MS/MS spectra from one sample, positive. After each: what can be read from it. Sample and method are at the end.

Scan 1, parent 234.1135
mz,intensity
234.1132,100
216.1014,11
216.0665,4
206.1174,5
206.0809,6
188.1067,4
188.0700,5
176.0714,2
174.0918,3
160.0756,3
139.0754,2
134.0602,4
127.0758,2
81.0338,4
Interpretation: Ion formula probably C13H16NO3+. Estimated probability 0.70. It comes off at 0.8 min.
Annotated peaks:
- 81.0338 C5H5O+
- 127.0758 C7H11O2+
- 134.0602 C8H8NO+
- 139.0754 C8H11O2+
- 160.0756 C10H10NO+
- 174.0918 C11H12NO+
- 176.0714 C10H10NO2+
- 188.0700 C11H10NO2+
- 188.1067 C12H14NO+
- 206.0809 C11H12NO3+
- 206.1174 C12H16NO2+
- 216.1014 C13H14NO2+
- 234.1132 C13H16NO3+ precursor

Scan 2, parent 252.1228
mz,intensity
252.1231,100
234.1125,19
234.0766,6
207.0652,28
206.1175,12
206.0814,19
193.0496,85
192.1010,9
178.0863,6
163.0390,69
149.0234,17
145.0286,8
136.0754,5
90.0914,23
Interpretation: The ion is C13H18NO4+. Estimated probability 0.99. It comes off at 1.1 min.
Annotated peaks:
- 90.0914 C4H12NO+
- 136.0754 C8H10NO+
- 149.0234 C8H5O3+
- 163.0390 C9H7O3+
- 178.0863 C10H12NO2+
- 192.1010 C11H14NO2+
- 193.0496 C10H9O4+
- 206.0814 C11H12NO3+
- 206.1175 C12H16NO2+
- 207.0652 C11H11O4+
- 234.1125 C13H16NO3+
- 252.1231 C13H18NO4+ precursor

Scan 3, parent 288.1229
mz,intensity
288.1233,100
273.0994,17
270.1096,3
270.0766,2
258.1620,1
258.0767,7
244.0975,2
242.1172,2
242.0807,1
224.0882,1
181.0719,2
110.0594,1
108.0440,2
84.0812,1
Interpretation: C16H18NO4+; most likely C16H17NO4 as [M+H]+. No structure assigned. Estimated probability 0.84. It comes off at 1.1 min.
Annotated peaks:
- 84.0812 C5H10N+
- 108.0440 C6H6NO+
- 110.0594 C6H8NO+
- 242.0807 C14H12NO3+
- 242.1172 C15H16NO2+
- 244.0975 C14H14NO3+
- 258.0767 C14H12NO4+
- 273.0994 C15H15NO4+•
- 288.1233 C16H18NO4+ precursor

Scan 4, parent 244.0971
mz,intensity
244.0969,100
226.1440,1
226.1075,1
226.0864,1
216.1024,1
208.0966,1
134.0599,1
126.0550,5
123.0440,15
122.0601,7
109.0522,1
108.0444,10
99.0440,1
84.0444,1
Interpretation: C14H14NO3+; most likely C14H13NO3 as [M+H]+. No structure assigned. Estimated probability 0.81. It comes off at 0.5 min.
Annotated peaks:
- 84.0444 C4H6NO+
- 108.0444 C6H6NO+
- 122.0601 C7H8NO+
- 123.0440 C7H7O2+
- 126.0550 C6H8NO2+
- 134.0599 C8H8NO+
- 216.1024 C13H14NO2+
- 244.0969 C14H14NO3+ precursor

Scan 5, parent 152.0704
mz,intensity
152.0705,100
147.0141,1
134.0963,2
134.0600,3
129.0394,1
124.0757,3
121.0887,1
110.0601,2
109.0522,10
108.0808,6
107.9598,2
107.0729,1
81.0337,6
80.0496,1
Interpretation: The ion is C8H10NO2+. Estimated probability 1.00. It comes off at 0.4 min.
Annotated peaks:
- 80.0496 C5H6N+
- 81.0337 C5H5O+
- 107.0729 C7H9N+•
- 108.0808 C7H10N+
- 109.0522 C6H7NO+•
- 110.0601 C6H8NO+
- 124.0757 C7H10NO+
- 134.0600 C8H8NO+
- 152.0705 C8H10NO2+ precursor

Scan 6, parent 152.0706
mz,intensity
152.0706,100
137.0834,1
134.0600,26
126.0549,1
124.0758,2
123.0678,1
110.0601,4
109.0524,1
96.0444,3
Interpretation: The ion is C8H10NO2+. Estimated probability 1.00. It comes off at 0.8 min.
Possible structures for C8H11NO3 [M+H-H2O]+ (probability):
- pyridoxine, Cc1ncc(CO)c(CO)c1O 30%
- something else 70%
Annotated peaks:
- 96.0444 C5H6NO+
- 110.0601 C6H8NO+
- 124.0758 C7H10NO+
- 134.0600 C8H8NO+
- 152.0706 C8H10NO2+ precursor

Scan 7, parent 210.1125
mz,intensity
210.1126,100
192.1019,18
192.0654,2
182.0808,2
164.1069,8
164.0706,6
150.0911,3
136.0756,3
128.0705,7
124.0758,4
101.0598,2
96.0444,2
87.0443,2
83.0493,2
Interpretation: C11H16NO3+; most likely C11H15NO3 as [M+H]+. No structure assigned. Estimated probability 0.72. It comes off at 0.8 min.
Annotated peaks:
- 83.0493 C5H7O+
- 87.0443 C4H7O2+
- 96.0444 C5H6NO+
- 101.0598 C5H9O2+
- 124.0758 C7H10NO+
- 128.0705 C6H10NO2+
- 136.0756 C8H10NO+
- 150.0911 C9H12NO+
- 164.0706 C9H10NO2+
- 164.1069 C10H14NO+
- 182.0808 C9H12NO3+
- 192.1019 C11H14NO2+
- 210.1126 C11H16NO3+ precursor

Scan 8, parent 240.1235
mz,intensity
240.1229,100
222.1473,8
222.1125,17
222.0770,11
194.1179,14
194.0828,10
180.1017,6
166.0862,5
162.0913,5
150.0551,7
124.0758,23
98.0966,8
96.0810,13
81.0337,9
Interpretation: The ion is C12H18NO4+. Estimated probability 0.98. It comes off at 0.6 min.
Annotated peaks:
- 81.0337 C5H5O+
- 96.0810 C6H10N+
- 98.0966 C6H12N+
- 124.0758 C7H10NO+
- 150.0551 C8H8NO2+
- 162.0913 C10H12NO+
- 166.0862 C9H12NO2+
- 180.1017 C10H14NO2+
- 194.1179 C11H16NO2+
- 222.1125 C12H16NO3+
- 240.1229 C12H18NO4+ precursor

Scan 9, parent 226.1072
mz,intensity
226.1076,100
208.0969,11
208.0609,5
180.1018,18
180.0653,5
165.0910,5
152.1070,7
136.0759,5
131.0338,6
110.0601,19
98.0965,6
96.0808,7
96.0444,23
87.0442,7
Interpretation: C11H16NO4+; most likely C11H15NO4 as [M+H]+. No structure assigned. Estimated probability 0.84. It comes off at 0.4 min.
Possible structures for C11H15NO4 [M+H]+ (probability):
- 2-(2,5-dimethylpyrrol-1-yl)pentanedioic acid, Cc1ccc(C)n1C(CCC(=O)O)C(=O)O 21%
- something else 79%
Annotated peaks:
- 87.0442 C4H7O2+
- 96.0444 C5H6NO+
- 96.0808 C6H10N+
- 98.0965 C6H12N+
- 110.0601 C6H8NO+
- 131.0338 C5H7O4+
- 136.0759 C8H10NO+
- 152.1070 C9H14NO+
- 165.0910 C10H13O2+
- 180.0653 C9H10NO3+
- 180.1018 C10H14NO2+
- 208.0969 C11H14NO3+
- 226.1076 C11H16NO4+ precursor

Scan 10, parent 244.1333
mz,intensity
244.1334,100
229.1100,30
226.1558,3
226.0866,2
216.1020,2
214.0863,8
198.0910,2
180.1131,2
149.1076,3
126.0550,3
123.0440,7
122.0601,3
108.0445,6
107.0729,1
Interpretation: The ion is C15H18NO2+. This ion alone may not settle the call. Estimated probability 0.96. It comes off at 1.1 min.
Annotated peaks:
- 108.0445 C6H6NO+
- 122.0601 C7H8NO+
- 123.0440 C7H7O2+
- 126.0550 C6H8NO2+
- 198.0910 C13H12NO+
- 214.0863 C13H12NO2+
- 216.1020 C13H14NO2+
- 229.1100 C14H15NO2+•
- 244.1334 C15H18NO2+ precursor

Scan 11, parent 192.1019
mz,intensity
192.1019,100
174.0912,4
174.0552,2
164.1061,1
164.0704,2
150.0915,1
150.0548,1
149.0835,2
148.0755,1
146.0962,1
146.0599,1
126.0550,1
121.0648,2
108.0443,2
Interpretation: The ion is C11H14NO2+. Estimated probability 0.99. It comes off at 0.6 min.
Annotated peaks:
- 108.0443 C6H6NO+
- 121.0648 C8H9O+
- 126.0550 C6H8NO2+
- 146.0599 C9H8NO+
- 146.0962 C10H12N+
- 148.0755 C9H10NO+
- 149.0835 C9H11NO+•
- 150.0548 C8H8NO2+
- 150.0915 C9H12NO+
- 164.0704 C9H10NO2+
- 164.1061 C10H14NO+
- 174.0912 C11H12NO+
- 192.1019 C11H14NO2+ precursor

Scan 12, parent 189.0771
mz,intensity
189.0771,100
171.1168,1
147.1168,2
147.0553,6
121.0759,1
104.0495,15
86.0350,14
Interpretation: C9H9N4O+; most likely C9H8N4O as [M+H]+. No structure assigned. Estimated probability 1.00. It comes off at 1.0 min.
Possible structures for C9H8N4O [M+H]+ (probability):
- 4-amino-6-phenyl-1H-1,3,5-triazin-2-one, Nc1nc(-c2ccccc2)[nH]c(=O)n1 48%
- something else 52%
Annotated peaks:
- 104.0495 C7H6N+
- 121.0759 C7H9N2+
- 147.0553 C8H7N2O+
- 189.0771 C9H9N4O+ precursor

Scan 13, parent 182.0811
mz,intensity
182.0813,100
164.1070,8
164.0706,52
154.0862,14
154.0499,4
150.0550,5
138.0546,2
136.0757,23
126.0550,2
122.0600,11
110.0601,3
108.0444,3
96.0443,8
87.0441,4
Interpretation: The ion is C9H12NO3+. Estimated probability 0.99. It comes off at 0.5 min.
Annotated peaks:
- 87.0441 C4H7O2+
- 96.0443 C5H6NO+
- 108.0444 C6H6NO+
- 110.0601 C6H8NO+
- 122.0600 C7H8NO+
- 136.0757 C8H10NO+
- 150.0550 C8H8NO2+
- 154.0499 C7H8NO3+
- 154.0862 C8H12NO2+
- 164.0706 C9H10NO2+
- 182.0813 C9H12NO3+ precursor

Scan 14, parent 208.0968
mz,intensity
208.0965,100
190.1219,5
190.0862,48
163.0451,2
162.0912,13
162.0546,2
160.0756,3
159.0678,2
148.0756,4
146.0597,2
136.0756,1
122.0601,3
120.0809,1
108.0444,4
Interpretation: The ion is C11H14NO3+. Estimated probability 1.00. It comes off at 0.5 min.
Annotated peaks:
- 108.0444 C6H6NO+
- 122.0601 C7H8NO+
- 146.0597 C9H8NO+
- 148.0756 C9H10NO+
- 160.0756 C10H10NO+
- 162.0912 C10H12NO+
- 190.0862 C11H12NO2+
- 208.0965 C11H14NO3+ precursor

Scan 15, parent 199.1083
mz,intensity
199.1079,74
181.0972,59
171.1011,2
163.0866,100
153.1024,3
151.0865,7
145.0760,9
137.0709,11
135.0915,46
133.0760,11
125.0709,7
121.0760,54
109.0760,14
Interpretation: C9H15N2O3+; most likely C9H14N2O3 as [M+H]+. No structure assigned. Likely class: Diazines. Estimated probability 0.99. It comes off at 0.5 min.
Possible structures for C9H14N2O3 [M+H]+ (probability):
- 2-Methyl-3-(2',3',4'-trihydroxybutyl)pyrazine, Cc1nccnc1CC(O)C(O)CO 26%
- 4-(6-methylpyrazin-2-yl)butane-1,2,3-triol, Cc1cncc(CC(O)C(O)CO)n1 22%
- something else 52%
Annotated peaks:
- 109.0760 C6H9N2+
- 121.0760 C7H9N2+
- 125.0709 C6H9N2O+
- 133.0760 C8H9N2+
- 135.0915 C8H11N2+
- 137.0709 C7H9N2O+
- 145.0760 C9H9N2+
- 151.0865 C8H11N2O+
- 163.0866 C9H11N2O+
- 181.0972 C9H13N2O2+
- 199.1079 C9H15N2O3+ precursor

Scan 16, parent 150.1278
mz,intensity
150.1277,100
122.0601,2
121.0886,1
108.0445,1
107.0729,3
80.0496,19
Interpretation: The ion is C10H16N+. Likely class: Pyridines and derivatives. Estimated probability 1.00. It comes off at 1.0 min.
Possible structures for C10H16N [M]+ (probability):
- 1-pentylpyridin-1-ium, CCCCC[n+]1ccccc1 16%
- 1-(3-methylbutyl)pyridin-1-ium, CC(C)CC[n+]1ccccc1 10%
- something else 74%
Annotated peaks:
- 80.0496 C5H6N+
- 107.0729 C7H9N+•
- 150.1277 C10H16N+ precursor

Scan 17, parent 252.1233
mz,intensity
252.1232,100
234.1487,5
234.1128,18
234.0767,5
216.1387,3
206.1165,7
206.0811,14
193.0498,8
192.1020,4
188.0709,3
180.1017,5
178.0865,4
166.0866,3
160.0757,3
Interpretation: The ion is C13H18NO4+. Estimated probability 0.99. It comes off at 0.6 min.
Annotated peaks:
- 160.0757 C10H10NO+
- 166.0866 C9H12NO2+
- 178.0865 C10H12NO2+
- 180.1017 C10H14NO2+
- 188.0709 C11H10NO2+
- 192.1020 C11H14NO2+
- 193.0498 C10H9O4+
- 206.0811 C11H12NO3+
- 234.1128 C13H16NO3+
- 252.1232 C13H18NO4+ precursor

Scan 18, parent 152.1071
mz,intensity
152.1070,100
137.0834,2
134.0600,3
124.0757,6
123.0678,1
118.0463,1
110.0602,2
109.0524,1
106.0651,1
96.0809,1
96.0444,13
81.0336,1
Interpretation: The ion is C9H14NO+. Estimated probability 1.00. It comes off at 0.8 min.
Possible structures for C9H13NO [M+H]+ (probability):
- N-butyl-1-(furan-2-yl)methanimine, CCCCN=Cc1ccco1 9%
- 1-(furan-2-yl)-N-isobutylmethanimine, CC(C)CN=Cc1ccco1 3%
- something else 88%
Annotated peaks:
- 81.0336 C5H5O+
- 96.0444 C5H6NO+
- 96.0809 C6H10N+
- 106.0651 C7H8N+
- 110.0602 C6H8NO+
- 124.0757 C7H10NO+
- 137.0834 C8H11NO+•
- 152.1070 C9H14NO+ precursor

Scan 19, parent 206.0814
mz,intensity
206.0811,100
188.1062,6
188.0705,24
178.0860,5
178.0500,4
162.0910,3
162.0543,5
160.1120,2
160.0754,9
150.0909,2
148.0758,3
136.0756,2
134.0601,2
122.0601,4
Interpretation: The ion is C11H12NO3+. Estimated probability 0.99. It comes off at 1.0 min.
Annotated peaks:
- 122.0601 C7H8NO+
- 134.0601 C8H8NO+
- 136.0756 C8H10NO+
- 148.0758 C9H10NO+
- 150.0909 C9H12NO+
- 160.0754 C10H10NO+
- 162.0543 C9H8NO2+
- 162.0910 C10H12NO+
- 178.0500 C9H8NO3+
- 178.0860 C10H12NO2+
- 188.0705 C11H10NO2+
- 206.0811 C11H12NO3+ precursor

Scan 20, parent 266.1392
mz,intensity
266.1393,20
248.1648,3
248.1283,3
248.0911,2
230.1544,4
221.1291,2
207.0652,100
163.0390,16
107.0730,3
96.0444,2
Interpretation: The ion is C14H20NO4+. Estimated probability 0.97. It comes off at 0.6 min.
Annotated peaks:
- 163.0390 C9H7O3+
- 207.0652 C11H11O4+
- 266.1393 C14H20NO4+ precursor

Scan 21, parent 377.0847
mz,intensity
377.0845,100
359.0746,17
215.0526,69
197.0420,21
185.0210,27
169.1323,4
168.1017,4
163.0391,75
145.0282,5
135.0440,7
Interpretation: C16H18O9, seen as [M+Na]+. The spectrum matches Chlorogenic Acid, OC1CC(O)(C(=O)O)CC(OC(=O)C=Cc2ccc(O)c(O)c2)C1O (MSI level 2). (Organic oxygen compounds > Organooxygen compounds). It comes off at 0.9 min.
Annotated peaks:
- 163.0391 C9H7O3+ caffeoyl acylium
- 185.0210 C9H6NaO3+
- 197.0420 C7H10NaO5+
- 215.0526 C7H12NaO6+
- 359.0746 C16H16NaO8+
- 377.0845 C16H18NaO9+ precursor

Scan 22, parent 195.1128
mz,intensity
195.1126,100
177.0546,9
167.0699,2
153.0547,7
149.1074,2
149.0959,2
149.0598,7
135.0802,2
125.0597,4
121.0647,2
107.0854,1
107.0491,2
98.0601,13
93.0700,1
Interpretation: The ion is C10H15N2O2+. This ion alone may not settle the call. Estimated probability 0.94. It comes off at 0.8 min.
Annotated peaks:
- 93.0700 C7H9+
- 98.0601 C5H8NO+
- 107.0491 C7H7O+
- 107.0854 C8H11+
- 121.0647 C8H9O+
- 125.0597 C7H9O2+
- 135.0802 C9H11O+
- 149.0598 C9H9O2+
- 149.1074 C9H13N2+
- 195.1126 C10H15N2O2+ precursor

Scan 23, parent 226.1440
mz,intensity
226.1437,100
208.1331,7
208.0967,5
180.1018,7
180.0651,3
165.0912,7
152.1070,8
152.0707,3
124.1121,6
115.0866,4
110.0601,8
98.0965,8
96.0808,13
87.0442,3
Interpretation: C12H20NO3+; most likely C12H19NO3 as [M+H]+. No structure assigned. Estimated probability 0.82. It comes off at 0.5 min.
Annotated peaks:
- 87.0442 C4H7O2+
- 96.0808 C6H10N+
- 98.0965 C6H12N+
- 110.0601 C6H8NO+
- 124.1121 C8H14N+
- 152.0707 C8H10NO2+
- 152.1070 C9H14NO+
- 165.0912 C10H13O2+
- 180.1018 C10H14NO2+
- 208.1331 C12H18NO2+
- 226.1437 C12H20NO3+ precursor

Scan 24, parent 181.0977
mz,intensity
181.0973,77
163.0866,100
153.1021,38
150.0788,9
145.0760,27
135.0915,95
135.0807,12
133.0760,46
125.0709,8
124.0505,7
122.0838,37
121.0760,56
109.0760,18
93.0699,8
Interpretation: The ion is C9H13N2O2+. Estimated probability 0.99. It comes off at 1.0 min.
Annotated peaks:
- 93.0699 C7H9+
- 109.0760 C6H9N2+
- 121.0760 C7H9N2+
- 122.0838 C7H10N2+•
- 125.0709 C6H9N2O+
- 133.0760 C8H9N2+
- 135.0915 C8H11N2+
- 145.0760 C9H9N2+
- 153.1021 C8H13N2O+
- 163.0866 C9H11N2O+
- 181.0973 C9H13N2O2+ precursor

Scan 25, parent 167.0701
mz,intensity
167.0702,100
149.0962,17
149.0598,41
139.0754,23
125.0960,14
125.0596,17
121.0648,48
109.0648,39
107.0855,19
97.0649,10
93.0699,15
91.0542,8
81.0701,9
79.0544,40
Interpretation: Level 3: related to the [M+H-H2O]+ ion of 3,4-dihydroxyphenylglycol, OCC(O)c1ccc(O)c(O)c1, with +CH2 (+14.0157 Da). That gives C9H11O3+. The link is tentative. It comes off at 0.9 min.
Annotated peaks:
- 79.0544 C6H7+
- 81.0701 C6H9+
- 93.0699 C7H9+
- 97.0649 C6H9O+
- 109.0648 C7H9O+
- 121.0648 C8H9O+
- 125.0596 C7H9O2+
- 139.0754 C8H11O2+
- 149.0598 C9H9O2+
- 167.0702 C9H11O3+ precursor

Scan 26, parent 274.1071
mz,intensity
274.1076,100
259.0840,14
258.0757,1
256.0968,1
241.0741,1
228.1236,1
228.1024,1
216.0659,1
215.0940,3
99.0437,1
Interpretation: C15H16NO4+; most likely C15H15NO4 as [M+H]+. No structure assigned. Estimated probability 0.73. It comes off at 0.6 min.
Annotated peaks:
- 215.0940 C13H13NO2+•
- 216.0659 C12H10NO3+
- 228.1024 C14H14NO2+
- 256.0968 C15H14NO3+
- 258.0757 C14H12NO4+
- 259.0840 C14H13NO4+•
- 274.1076 C15H16NO4+ precursor

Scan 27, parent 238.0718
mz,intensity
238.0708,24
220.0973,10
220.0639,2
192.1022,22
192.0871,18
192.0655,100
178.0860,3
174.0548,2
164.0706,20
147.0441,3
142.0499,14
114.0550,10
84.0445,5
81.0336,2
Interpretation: C11H12NO5+; most likely C11H11NO5 as [M+H]+. No structure assigned. Estimated probability 0.92. It comes off at 0.7 min.
Annotated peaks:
- 84.0445 C4H6NO+
- 114.0550 C5H8NO2+
- 142.0499 C6H8NO3+
- 164.0706 C9H10NO2+
- 192.0655 C10H10NO3+
- 238.0708 C11H12NO5+ precursor

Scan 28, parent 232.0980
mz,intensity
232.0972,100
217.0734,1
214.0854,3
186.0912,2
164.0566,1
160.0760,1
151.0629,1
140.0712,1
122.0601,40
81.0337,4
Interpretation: The ion is C13H14NO3+. Estimated probability 0.99. It comes off at 1.1 min.
Annotated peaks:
- 81.0337 C5H5O+
- 122.0601 C7H8NO+
- 186.0912 C12H12NO+
- 214.0854 C13H12NO2+
- 232.0972 C13H14NO3+ precursor

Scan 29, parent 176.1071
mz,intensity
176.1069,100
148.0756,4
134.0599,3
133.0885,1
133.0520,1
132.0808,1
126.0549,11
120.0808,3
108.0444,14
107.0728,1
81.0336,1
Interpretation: The ion is C11H14NO+. Estimated probability 0.98. It comes off at 1.1 min.
Annotated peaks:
- 81.0336 C5H5O+
- 108.0444 C6H6NO+
- 120.0808 C8H10N+
- 134.0599 C8H8NO+
- 148.0756 C9H10NO+
- 176.1069 C11H14NO+ precursor

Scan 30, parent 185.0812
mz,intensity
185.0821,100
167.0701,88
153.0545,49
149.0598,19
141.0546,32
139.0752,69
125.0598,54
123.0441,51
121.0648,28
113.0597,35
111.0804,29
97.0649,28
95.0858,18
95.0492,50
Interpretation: C9H13O4+; most likely C9H12O4 as [M+H]+. No structure assigned. Estimated probability 0.76. It comes off at 1.0 min.
Annotated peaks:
- 95.0492 C6H7O+
- 95.0858 C7H11+
- 97.0649 C6H9O+
- 111.0804 C7H11O+
- 113.0597 C6H9O2+
- 121.0648 C8H9O+
- 123.0441 C7H7O2+
- 125.0598 C7H9O2+
- 139.0752 C8H11O2+
- 141.0546 C7H9O3+
- 149.0598 C9H9O2+
- 153.0545 C8H9O3+
- 167.0701 C9H11O3+
- 185.0821 C9H13O4+ precursor

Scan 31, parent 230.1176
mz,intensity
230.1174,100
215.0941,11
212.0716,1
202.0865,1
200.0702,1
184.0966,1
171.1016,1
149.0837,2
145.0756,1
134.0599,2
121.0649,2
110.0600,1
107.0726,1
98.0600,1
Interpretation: The ion is C14H16NO2+. Estimated probability 0.98. It comes off at 1.0 min.
Possible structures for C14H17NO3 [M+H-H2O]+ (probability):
- 2-(furan-2-ylmethylamino)-1-(4-methoxyphenyl)ethanol, COc1ccc(C(O)CNCc2ccco2)cc1 10%
- something else 90%
Annotated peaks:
- 98.0600 C5H8NO+
- 110.0600 C6H8NO+
- 121.0649 C8H9O+
- 134.0599 C8H8NO+
- 149.0837 C9H11NO+•
- 200.0702 C12H10NO2+
- 202.0865 C12H12NO2+
- 215.0941 C13H13NO2+•
- 230.1174 C14H16NO2+ precursor

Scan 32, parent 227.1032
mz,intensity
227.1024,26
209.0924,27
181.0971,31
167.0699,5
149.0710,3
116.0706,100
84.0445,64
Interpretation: Level 3: C10H14N2O4 | [M+H]+ | PyroGlu-Pro or isomer | N1C(=O)CCC1C(=O)N1CCCC1C(=O)O. It comes off at 0.6 min.
Annotated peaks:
- 84.0445 C4H6NO+
- 116.0706 C5H10NO2+
- 167.0699 C9H11O3+
- 181.0971 C9H13N2O2+
- 209.0924 C10H13N2O3+
- 227.1024 C10H15N2O4+ precursor

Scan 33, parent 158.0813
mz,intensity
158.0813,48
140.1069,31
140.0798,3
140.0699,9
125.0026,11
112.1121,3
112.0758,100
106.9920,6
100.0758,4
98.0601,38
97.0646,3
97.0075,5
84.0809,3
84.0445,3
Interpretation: C7H12NO3+; most likely C7H11NO3 as [M+H]+. No structure assigned. Estimated probability 0.92. It comes off at 0.8 min.
Possible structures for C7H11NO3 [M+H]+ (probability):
- N-acetylproline, CC(=O)N1CCCC1C(=O)O 34%
- something else 66%
Annotated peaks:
- 98.0601 C5H8NO+
- 112.0758 C6H10NO+
- 140.0699 C7H10NO2+
- 158.0813 C7H12NO3+ precursor

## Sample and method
Organism listed for the study: Homo sapiens
Instrument: Q Exactive
Run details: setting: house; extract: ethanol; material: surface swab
Title: Homechem LCMS data
Accession: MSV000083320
